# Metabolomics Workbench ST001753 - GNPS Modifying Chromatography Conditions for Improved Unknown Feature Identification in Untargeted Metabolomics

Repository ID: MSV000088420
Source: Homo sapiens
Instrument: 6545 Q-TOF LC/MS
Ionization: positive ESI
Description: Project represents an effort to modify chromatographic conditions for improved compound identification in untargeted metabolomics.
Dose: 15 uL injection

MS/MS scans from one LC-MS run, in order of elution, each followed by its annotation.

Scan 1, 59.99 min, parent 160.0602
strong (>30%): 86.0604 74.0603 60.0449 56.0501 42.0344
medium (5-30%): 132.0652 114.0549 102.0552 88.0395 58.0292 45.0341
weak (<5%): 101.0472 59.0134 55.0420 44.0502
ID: Ion formula C6H10NO4+; adduct and structure open. Estimated probability 0.99.
Annotated peaks: 42.0344: C2H4N+ | 45.0341: C2H5O+ | 56.0501: C3H6N+ | 58.0292: C2H4NO+ | 60.0449: C2H6NO+ | 74.0603: C3H8NO+ loss of C3H2O3 | 86.0604: C4H8NO+ loss of C2H2O3 | 88.0395: C3H6NO2+ loss of C3H4O2 | 102.0552: C4H8NO2+ loss of C2H2O2 | 114.0549: C5H8NO2+ loss of CH2O2 | 132.0652: C5H10NO3+ loss of CO

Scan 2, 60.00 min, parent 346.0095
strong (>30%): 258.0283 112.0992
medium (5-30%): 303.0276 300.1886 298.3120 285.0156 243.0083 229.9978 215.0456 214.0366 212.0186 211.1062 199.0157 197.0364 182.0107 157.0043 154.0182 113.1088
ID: Unassigned.

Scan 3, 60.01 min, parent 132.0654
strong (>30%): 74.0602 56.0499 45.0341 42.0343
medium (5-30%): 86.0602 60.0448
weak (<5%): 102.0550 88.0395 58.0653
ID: Ion formula C5H10NO3+; adduct and structure open. Estimated probability 0.95.
Annotated peaks: 42.0343: C2H4N+ loss of C3H6O3 | 45.0341: C2H5O+ loss of C3H5NO2 | 56.0499: C3H6N+ loss of C2H4O3 | 60.0448: C2H6NO+ loss of C3H4O2 | 74.0602: C3H8NO+ loss of C2H2O2 | 86.0602: C4H8NO+ loss of CH2O2

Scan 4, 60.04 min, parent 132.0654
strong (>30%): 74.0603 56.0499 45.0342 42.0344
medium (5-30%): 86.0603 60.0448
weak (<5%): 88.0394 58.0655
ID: Ion formula C5H10NO3+; adduct and structure open. Estimated probability 0.95.
Annotated peaks: 42.0344: C2H4N+ loss of C3H6O3 | 45.0342: C2H5O+ loss of C3H5NO2 | 56.0499: C3H6N+ loss of C2H4O3 | 58.0655: C3H8N+ loss of C2H2O3 | 60.0448: C2H6NO+ loss of C3H4O2 | 74.0603: C3H8NO+ loss of C2H2O2 | 86.0603: C4H8NO+ loss of CH2O2

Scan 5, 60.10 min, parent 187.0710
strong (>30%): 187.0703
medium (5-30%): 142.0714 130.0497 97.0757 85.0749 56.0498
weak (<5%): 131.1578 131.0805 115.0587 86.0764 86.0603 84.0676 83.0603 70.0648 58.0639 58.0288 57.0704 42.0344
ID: Ion formula C7H11N2O4+; adduct and structure open. Estimated probability 0.99.
Annotated peaks: 42.0344: C2H4N+ | 56.0498: C3H6N+ | 57.0704: C4H9+ | 58.0288: C2H4NO+ | 70.0648: C4H8N+ | 83.0603: C4H7N2+ | 85.0749: C4H9N2+ | 86.0603: C4H8NO+ | 97.0757: C5H9N2+ loss of C2H2O4 | 130.0497: C5H8NO3+ loss of C2H3NO | 131.0805: C5H11N2O2+ loss of C2O2 | 187.0703: C7H11N2O4+ precursor

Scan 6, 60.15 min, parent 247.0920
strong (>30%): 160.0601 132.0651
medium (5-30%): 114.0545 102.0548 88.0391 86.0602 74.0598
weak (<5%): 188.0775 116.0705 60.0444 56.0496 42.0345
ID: Ion formula C9H15N2O6+; adduct and structure open. Estimated probability 1.00.
Structure candidates, most likely first: O=C(O)CN(CO)CCN(CC(=O)O)CC(=O)O as [M+H-H2O]+ (0.17) | C=[N+](CCN(CC(=O)O)CC(=O)O)CC(=O)O as [M]+ (0.06) | none of these (0.77)
Annotated peaks: 42.0345: C2H4N+ | 60.0444: C2H6NO+ | 74.0598: C3H8NO+ | 86.0602: C4H8NO+ | 88.0391: C3H6NO2+ | 102.0548: C4H8NO2+ | 114.0545: C5H8NO2+ | 116.0705: C5H10NO2+ | 132.0651: C5H10NO3+ | 160.0601: C6H10NO4+ loss of C3H5NO2

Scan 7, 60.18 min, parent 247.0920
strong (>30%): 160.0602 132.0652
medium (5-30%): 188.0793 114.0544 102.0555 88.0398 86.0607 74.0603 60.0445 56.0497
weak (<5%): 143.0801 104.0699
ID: Ion formula C9H15N2O6+; adduct and structure open. Estimated probability 1.00.
Structure candidates, most likely first: O=C(O)CN(CO)CCN(CC(=O)O)CC(=O)O as [M+H-H2O]+ (0.17) | C=[N+](CCN(CC(=O)O)CC(=O)O)CC(=O)O as [M]+ (0.06) | none of these (0.77)
Annotated peaks: 56.0497: C3H6N+ | 60.0445: C2H6NO+ | 74.0603: C3H8NO+ | 86.0607: C4H8NO+ | 88.0398: C3H6NO2+ | 102.0555: C4H8NO2+ | 114.0544: C5H8NO2+ | 132.0652: C5H10NO3+ | 160.0602: C6H10NO4+ loss of C3H5NO2

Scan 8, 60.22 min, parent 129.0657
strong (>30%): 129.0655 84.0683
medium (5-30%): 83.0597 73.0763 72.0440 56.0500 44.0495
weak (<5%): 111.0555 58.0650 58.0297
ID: C5H9N2O2+; most likely C5H8N2O2 as [M+H]+. No structure assigned. Likely class: Carboxylic acids and derivatives. Estimated probability 0.97.
Structure candidates for C5H8N2O2 [M+H]+, most likely first: 2-(4,5-dihydroimidazol-1-yl)acetic acid, O=C(O)CN1C=NCC1 (in silico) (0.13) | 1,2,3,6-tetrahydropyrazine-5-carboxylic acid, O=C(O)C1=NCCNC1 (0.05) | 3-methyl-4,5-dihydroimidazole-4-carboxylic acid, CN1C=NCC1C(=O)O (0.04) | 1-methyl-4,5-dihydroimidazole-4-carboxylic acid, CN1C=NC(C(=O)O)C1 (0.04) | none of these (0.74)
Annotated peaks: 44.0495: C2H6N+ loss of C3H3NO2 | 56.0500: C3H6N+ loss of C2H3NO2 | 58.0297: C2H4NO+ loss of C3H5NO | 58.0650: C3H8N+ loss of C2HNO2 | 72.0440: C3H6NO+ loss of C2H3NO | 73.0763: C3H9N2+ loss of C2O2 | 83.0597: C4H7N2+ loss of CH2O2 | 111.0555: C5H7N2O+ loss of H2O | 129.0655: C5H9N2O2+ precursor

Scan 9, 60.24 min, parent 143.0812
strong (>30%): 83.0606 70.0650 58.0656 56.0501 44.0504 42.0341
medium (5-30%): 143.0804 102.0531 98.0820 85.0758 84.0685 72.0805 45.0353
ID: C6H11N2O2+; most likely C6H10N2O2 as [M+H]+. No structure assigned. Estimated probability 0.74.
Annotated peaks: 42.0341: C2H4N+ | 44.0504: C2H6N+ loss of C4H5NO2 | 56.0501: C3H6N+ loss of C3H5NO2 | 58.0656: C3H8N+ loss of C3H3NO2 | 70.0650: C4H8N+ loss of C2H3NO2 | 72.0805: C4H10N+ loss of C2HNO2 | 83.0606: C4H7N2+ loss of C2H4O2 | 85.0758: C4H9N2+ loss of C2H2O2 | 143.0804: C6H11N2O2+ precursor

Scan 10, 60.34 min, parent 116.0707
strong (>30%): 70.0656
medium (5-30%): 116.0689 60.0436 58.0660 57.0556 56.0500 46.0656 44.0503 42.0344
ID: Ion formula C5H10NO2+; adduct and structure open. Possibly formed in the source. Estimated probability 1.00.
Annotated peaks: 42.0344: C2H4N+ loss of C3H6O2 | 44.0503: C2H6N+ loss of C3H4O2 | 46.0656: C2H8N+ loss of C3H2O2 | 56.0500: C3H6N+ loss of C2H4O2 | 58.0660: C3H8N+ loss of C2H2O2 | 60.0436: C2H6NO+ loss of C3H4O | 70.0656: C4H8N+ loss of CH2O2

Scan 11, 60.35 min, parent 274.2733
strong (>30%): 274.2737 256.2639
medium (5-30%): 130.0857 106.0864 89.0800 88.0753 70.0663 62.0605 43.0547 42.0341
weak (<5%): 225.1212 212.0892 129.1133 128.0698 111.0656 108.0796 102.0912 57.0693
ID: Ion formula C16H36NO2+; adduct and structure open. Estimated probability 1.00.
Annotated peaks: 43.0547: C3H7+ | 57.0693: C4H9+ | 256.2639: C16H34NO+ loss of H2O | 274.2737: C16H36NO2+ precursor

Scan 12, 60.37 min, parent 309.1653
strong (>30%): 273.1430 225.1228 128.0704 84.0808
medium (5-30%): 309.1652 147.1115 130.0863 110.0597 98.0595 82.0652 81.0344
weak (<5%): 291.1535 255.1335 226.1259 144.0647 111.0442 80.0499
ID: Neutral formula C12H24N2O7 ([M+H]+); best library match fructosyl-lysine, SMILES NC(CCCCNCC(=O)C(O)C(O)C(O)CO)C(=O)O.
Annotated peaks: 80.0499: C5H6N+ | 81.0344: C5H5O+ | 82.0652: C5H8N+ | 84.0808: C5H10N+ | 98.0595: C5H8NO+ | 110.0597: C6H8NO+ | 111.0442: C6H7O2+ | 128.0704: C6H10NO2+ | 130.0863: C6H12NO2+ from *CCCCC(N)C(=O)O | 144.0647: C6H10NO3+ | 225.1228: C11H17N2O3+ loss of CH8O4 | 255.1335: C12H19N2O4+ loss of 3 H2O | 273.1430: C12H21N2O5+ loss of 2 H2O | 291.1535: C12H23N2O6+ loss of H2O | 309.1652: C12H25N2O7+ precursor

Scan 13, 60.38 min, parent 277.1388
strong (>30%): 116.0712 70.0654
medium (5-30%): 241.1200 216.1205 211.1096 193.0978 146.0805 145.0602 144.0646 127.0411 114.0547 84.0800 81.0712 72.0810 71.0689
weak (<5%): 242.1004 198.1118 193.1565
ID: Ion formula C11H21N2O6+; adduct and structure open. Estimated probability 1.00.
Structure candidates for C11H22N2O7 [M+H-H2O]+, most likely first: NC(CCCNCC(=O)C(O)C(O)C(O)CO)C(=O)O (in silico) (0.13) | NC(CCCNCC1(O)OCC(O)C(O)C1O)C(=O)O (0.09) | NC(CCCNCC1(O)OC(CO)C(O)C1O)C(=O)O (in silico) (0.04) | NCCCC(NCC(=O)C(O)C(O)C(O)CO)C(=O)O (0.04) | none of these (0.70)
Annotated peaks: 70.0654: C4H8N+ | 72.0810: C4H10N+ | 84.0800: C5H10N+ | 114.0547: C5H8NO2+ | 116.0712: C5H10NO2+ | 144.0646: C6H10NO3+ | 145.0602: C5H9N2O3+ | 146.0805: C6H12NO3+ | 193.0978: C10H13N2O2+ loss of CH8O4 | 198.1118: C10H16NO3+ loss of CH5NO3

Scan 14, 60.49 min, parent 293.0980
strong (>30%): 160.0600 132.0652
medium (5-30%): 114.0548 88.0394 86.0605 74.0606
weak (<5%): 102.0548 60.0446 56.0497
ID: C10H16N2O8, seen as [M+H]+. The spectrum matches EDTA, O=C(O)CN(CCN(CC(=O)O)CC(=O)O)CC(=O)O (MSI level 2).
Annotated peaks: 56.0497: C3H6N+ | 60.0446: C2H6NO+ | 74.0606: C3H8NO+ | 86.0605: C4H8NO+ | 88.0394: C3H6NO2+ | 102.0548: C4H8NO2+ | 114.0548: C5H8NO2+ | 132.0652: C5H10NO3+ | 160.0600: C6H10NO4+ from *CCN(CC(=O)O)CC(=O)O

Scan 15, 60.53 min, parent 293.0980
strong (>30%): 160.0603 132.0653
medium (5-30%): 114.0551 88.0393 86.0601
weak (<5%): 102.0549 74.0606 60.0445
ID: EDTA, C10H16N2O8, [M+H]+, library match (level 2). SMILES O=C(O)CN(CCN(CC(=O)O)CC(=O)O)CC(=O)O.
Annotated peaks: 60.0445: C2H6NO+ | 74.0606: C3H8NO+ | 86.0601: C4H8NO+ | 88.0393: C3H6NO2+ | 102.0549: C4H8NO2+ | 114.0551: C5H8NO2+ | 132.0653: C5H10NO3+ | 160.0603: C6H10NO4+ from *CCN(CC(=O)O)CC(=O)O

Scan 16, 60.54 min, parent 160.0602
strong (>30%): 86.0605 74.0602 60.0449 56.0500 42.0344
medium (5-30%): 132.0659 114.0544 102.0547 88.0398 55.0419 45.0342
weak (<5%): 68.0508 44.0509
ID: Ion formula C6H10NO4+; adduct and structure open. Estimated probability 0.99.
Annotated peaks: 42.0344: C2H4N+ | 45.0342: C2H5O+ | 56.0500: C3H6N+ | 60.0449: C2H6NO+ | 74.0602: C3H8NO+ loss of C3H2O3 | 86.0605: C4H8NO+ loss of C2H2O3 | 88.0398: C3H6NO2+ loss of C3H4O2 | 102.0547: C4H8NO2+ loss of C2H2O2 | 114.0544: C5H8NO2+ loss of CH2O2 | 132.0659: C5H10NO3+ loss of CO

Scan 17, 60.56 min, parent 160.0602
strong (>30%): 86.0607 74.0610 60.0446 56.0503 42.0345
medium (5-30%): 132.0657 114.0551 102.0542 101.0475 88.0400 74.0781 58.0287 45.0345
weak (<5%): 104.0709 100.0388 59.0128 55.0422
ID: Ion formula C6H10NO4+; adduct and structure open. Likely class: Carboxylic acids and derivatives. Possibly formed in the source. Estimated probability 0.99.
Annotated peaks: 42.0345: C2H4N+ | 45.0345: C2H5O+ | 56.0503: C3H6N+ | 58.0287: C2H4NO+ | 59.0128: C2H3O2+ | 60.0446: C2H6NO+ | 74.0610: C3H8NO+ loss of C3H2O3 | 86.0607: C4H8NO+ loss of C2H2O3 | 88.0400: C3H6NO2+ loss of C3H4O2 | 100.0388: C4H6NO2+ loss of C2H4O2 | 102.0542: C4H8NO2+ loss of C2H2O2 | 114.0551: C5H8NO2+ loss of CH2O2 | 132.0657: C5H10NO3+ loss of CO

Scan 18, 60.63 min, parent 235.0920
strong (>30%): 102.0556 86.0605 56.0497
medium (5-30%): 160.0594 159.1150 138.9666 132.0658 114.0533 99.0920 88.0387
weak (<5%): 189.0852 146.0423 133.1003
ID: C8H15N2O6+; most likely C8H14N2O6 as [M+H]+. No structure assigned. Estimated probability 0.96.
Structure candidates for C8H14N2O6 [M+H]+, most likely first: Ethylenediaminetriacetic acid, O=C(O)CNCCN(CC(=O)O)CC(=O)O (0.54) | none of these (0.46)
Annotated peaks: 56.0497: C3H6N+ | 86.0605: C4H8NO+ | 88.0387: C3H6NO2+ | 99.0920: C5H11N2+ | 102.0556: C4H8NO2+ | 132.0658: C5H10NO3+ | 160.0594: C6H10NO4+ loss of C2H5NO2

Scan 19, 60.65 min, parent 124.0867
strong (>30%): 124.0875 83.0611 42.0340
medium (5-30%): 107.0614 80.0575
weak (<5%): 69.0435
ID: Ion formula C6H10N3+; adduct and structure open. Estimated probability 1.00.
Annotated peaks: 42.0340: C2H4N+ loss of C4H6N2 | 83.0611: C4H7N2+ loss of C2H3N | 124.0875: C6H10N3+ precursor

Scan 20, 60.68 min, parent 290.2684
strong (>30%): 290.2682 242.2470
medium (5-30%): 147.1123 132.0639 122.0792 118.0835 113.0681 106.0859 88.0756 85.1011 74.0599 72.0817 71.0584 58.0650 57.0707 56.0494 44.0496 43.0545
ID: Ion formula C16H36NO3+; adduct and structure open. Estimated probability 0.99.
Structure candidates for C16H32O3 [M+NH4]+, most likely first: hydroxyhexadecanoate, CCCCCCCCCCCCCCC(O)C(=O)O (0.07) | 16-hydroxypalmitic acid, O=C(O)CCCCCCCCCCCCCCCO (0.03) | none of these (0.90)
Annotated peaks: 43.0545: C3H7+ | 44.0496: C2H6N+ | 56.0494: C3H6N+ | 57.0707: C4H9+ | 58.0650: C3H8N+ | 72.0817: C4H10N+ | 74.0599: C3H8NO+ | 85.1011: C6H13+ | 88.0756: C4H10NO+ | 106.0859: C4H12NO2+ | 242.2470: C15H32NO+ loss of CH4O2 | 290.2682: C16H36NO3+ precursor

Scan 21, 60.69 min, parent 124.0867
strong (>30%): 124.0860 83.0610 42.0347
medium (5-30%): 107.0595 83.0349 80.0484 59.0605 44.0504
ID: Ion formula C6H10N3+; adduct and structure open. Estimated probability 1.00.
Annotated peaks: 42.0347: C2H4N+ loss of C4H6N2 | 44.0504: C2H6N+ loss of C4H4N2 | 59.0605: C2H7N2+ loss of C4H3N | 80.0484: C5H6N+ loss of CH4N2 | 83.0610: C4H7N2+ loss of C2H3N | 107.0595: C6H7N2+ loss of NH3 | 124.0860: C6H10N3+ precursor

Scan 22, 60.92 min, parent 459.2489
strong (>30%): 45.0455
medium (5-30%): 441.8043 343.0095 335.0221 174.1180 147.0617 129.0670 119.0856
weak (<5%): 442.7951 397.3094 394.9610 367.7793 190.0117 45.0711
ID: Unknown.

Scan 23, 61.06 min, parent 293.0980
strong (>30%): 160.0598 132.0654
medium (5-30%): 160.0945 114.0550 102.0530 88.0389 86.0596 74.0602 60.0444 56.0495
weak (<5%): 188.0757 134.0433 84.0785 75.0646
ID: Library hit: EDTA; C10H16N2O8; [M+H]+; O=C(O)CN(CCN(CC(=O)O)CC(=O)O)CC(=O)O.
Annotated peaks: 56.0495: C3H6N+ | 60.0444: C2H6NO+ | 74.0602: C3H8NO+ | 86.0596: C4H8NO+ | 88.0389: C3H6NO2+ | 114.0550: C5H8NO2+ | 132.0654: C5H10NO3+ | 160.0598: C6H10NO4+ from *CCN(CC(=O)O)CC(=O)O

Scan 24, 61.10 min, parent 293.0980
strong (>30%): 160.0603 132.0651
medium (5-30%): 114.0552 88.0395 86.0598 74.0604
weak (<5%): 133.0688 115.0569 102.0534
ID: Putatively EDTA (C10H16N2O8, [M+H]+): C(CN(CC(=O)O)CC(=O)O)N(CC(=O)O)CC(=O)O.
Annotated peaks: 74.0604: C3H8NO+ | 86.0598: C4H8NO+ | 88.0395: C3H6NO2+ | 114.0552: C5H8NO2+ | 132.0651: C5H10NO3+ | 160.0603: C6H10NO4+ from *CCN(CC(=O)O)CC(=O)O

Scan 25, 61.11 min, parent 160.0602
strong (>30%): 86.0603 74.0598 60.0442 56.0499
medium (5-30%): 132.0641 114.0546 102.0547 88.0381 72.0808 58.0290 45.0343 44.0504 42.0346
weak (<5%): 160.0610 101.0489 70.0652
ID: Ion formula C6H10NO4+; adduct and structure open. Estimated probability 0.99.
Annotated peaks: 42.0346: C2H4N+ | 44.0504: C2H6N+ | 45.0343: C2H5O+ | 56.0499: C3H6N+ | 58.0290: C2H4NO+ | 60.0442: C2H6NO+ | 72.0808: C4H10N+ loss of C2O4 | 74.0598: C3H8NO+ loss of C3H2O3 | 86.0603: C4H8NO+ loss of C2H2O3 | 102.0547: C4H8NO2+ loss of C2H2O2 | 114.0546: C5H8NO2+ loss of CH2O2 | 160.0610: C6H10NO4+ precursor

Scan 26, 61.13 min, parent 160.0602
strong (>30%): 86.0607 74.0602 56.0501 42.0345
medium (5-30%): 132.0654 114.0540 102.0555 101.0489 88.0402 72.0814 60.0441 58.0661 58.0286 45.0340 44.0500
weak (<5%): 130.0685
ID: Ion formula C6H10NO4+; adduct and structure open. Likely class: Carboxylic acids and derivatives. Estimated probability 0.99.
Annotated peaks: 42.0345: C2H4N+ | 44.0500: C2H6N+ | 45.0340: C2H5O+ | 56.0501: C3H6N+ | 58.0286: C2H4NO+ | 58.0661: C3H8N+ | 60.0441: C2H6NO+ | 72.0814: C4H10N+ loss of C2O4 | 74.0602: C3H8NO+ loss of C3H2O3 | 86.0607: C4H8NO+ loss of C2H2O3 | 88.0402: C3H6NO2+ loss of C3H4O2 | 102.0555: C4H8NO2+ loss of C2H2O2 | 114.0540: C5H8NO2+ loss of CH2O2 | 132.0654: C5H10NO3+ loss of CO

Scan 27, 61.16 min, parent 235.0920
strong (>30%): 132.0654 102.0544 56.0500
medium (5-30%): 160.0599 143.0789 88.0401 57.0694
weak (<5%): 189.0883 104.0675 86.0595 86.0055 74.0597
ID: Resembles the [M+H]+ spectrum of EDTA (O=C(O)CN(CCN(CC(=O)O)CC(=O)O)CC(=O)O, m/z 293.0979); the precursor differs by -C2H2O2. That gives C8H14N2O6 ([M+H]+). Treat the relationship as a lead only.
Annotated peaks: 56.0500: C3H6N+ | 74.0597: C3H8NO+ | 86.0595: C4H8NO+ | 88.0401: C3H6NO2+ | 102.0544: C4H8NO2+ | 132.0654: C5H10NO3+ | 160.0599: C6H10NO4+ loss of C2H5NO2

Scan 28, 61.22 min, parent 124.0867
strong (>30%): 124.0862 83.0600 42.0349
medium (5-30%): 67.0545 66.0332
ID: Ion formula C6H10N3+; adduct and structure open. Estimated probability 1.00.
Annotated peaks: 42.0349: C2H4N+ loss of C4H6N2 | 66.0332: C4H4N+ loss of C2H6N2 | 67.0545: C5H7+ loss of CH3N3 | 83.0600: C4H7N2+ loss of C2H3N | 124.0862: C6H10N3+ precursor

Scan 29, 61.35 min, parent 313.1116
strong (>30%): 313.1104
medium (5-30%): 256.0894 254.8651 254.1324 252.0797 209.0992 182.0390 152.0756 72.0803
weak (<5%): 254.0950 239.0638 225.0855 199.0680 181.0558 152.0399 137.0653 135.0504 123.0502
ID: No annotation.
